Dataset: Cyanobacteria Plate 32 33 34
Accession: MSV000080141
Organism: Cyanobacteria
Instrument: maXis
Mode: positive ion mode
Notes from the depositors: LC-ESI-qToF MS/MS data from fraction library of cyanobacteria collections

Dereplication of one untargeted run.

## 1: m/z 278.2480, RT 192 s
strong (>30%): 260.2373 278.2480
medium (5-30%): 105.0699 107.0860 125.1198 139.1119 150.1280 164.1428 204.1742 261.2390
C18H32NO+; most likely C18H31NO as [M+H]+. No structure assigned. Confidence 0.96.
Fragment ions: 278.2480: C18H32NO+ precursor; 260.2373: C18H30N+ (loss of H2O); 204.1742: C14H22N+ (loss of C4H10O); 164.1428: C11H18N+; 150.1280: C10H16N+; 139.1119: C9H15O+; 107.0860: C8H11+; 105.0699: C8H9+
Structure candidates for C18H31NO [M+H]+, most likely first: 0.39 Lepadin B, CCCCC=CC=CC1CCCC2NC(C)C(O)CC12; 0.61 not listed

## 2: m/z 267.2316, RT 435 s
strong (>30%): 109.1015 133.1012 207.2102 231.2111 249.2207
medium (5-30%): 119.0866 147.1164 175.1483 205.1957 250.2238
The ion is C17H31O2+. Confidence 1.00.
Fragment ions: 249.2207: C17H29O+ (loss of H2O); 231.2111: C17H27+ (loss of 2 H2O); 207.2102: C15H27+ (loss of C2H4O2); 205.1957: C15H25+ (loss of C2H6O2); 133.1012: C10H13+; 119.0866: C9H11+; 109.1015: C8H13+
Structure candidates for C17H30O2 [M+H]+, most likely first: 0.29 5-[(E)-tridec-4-enyl]oxolan-2-one, CCCCCCCCC=CCCCC1CCC(=O)O1; 0.71 not listed

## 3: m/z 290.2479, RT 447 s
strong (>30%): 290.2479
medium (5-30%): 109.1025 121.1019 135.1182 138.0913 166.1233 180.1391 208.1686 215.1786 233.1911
The ion is C19H32NO+. Confidence 0.99.
Fragment ions: 290.2479: C19H32NO+ precursor; 233.1911: C16H25O+ (loss of C3H7N); 215.1786: C16H23+ (loss of C3H9NO); 208.1686: C13H22NO+ (loss of C6H10); 180.1391: C11H18NO+; 166.1233: C10H16NO+; 138.0913: C8H12NO+; 121.1019: C9H13+

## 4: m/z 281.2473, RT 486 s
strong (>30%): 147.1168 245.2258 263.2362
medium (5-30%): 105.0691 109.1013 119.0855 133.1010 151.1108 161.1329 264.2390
C18H33O2+; most likely C18H32O2 as [M+H]+. No structure assigned. Confidence 0.96.
Fragment ions: 263.2362: C18H31O+ (loss of H2O); 245.2258: C18H29+ (loss of 2 H2O); 151.1108: C10H15O+; 147.1168: C11H15+; 133.1010: C10H13+; 119.0855: C9H11+; 109.1013: C8H13+; 105.0691: C8H9+
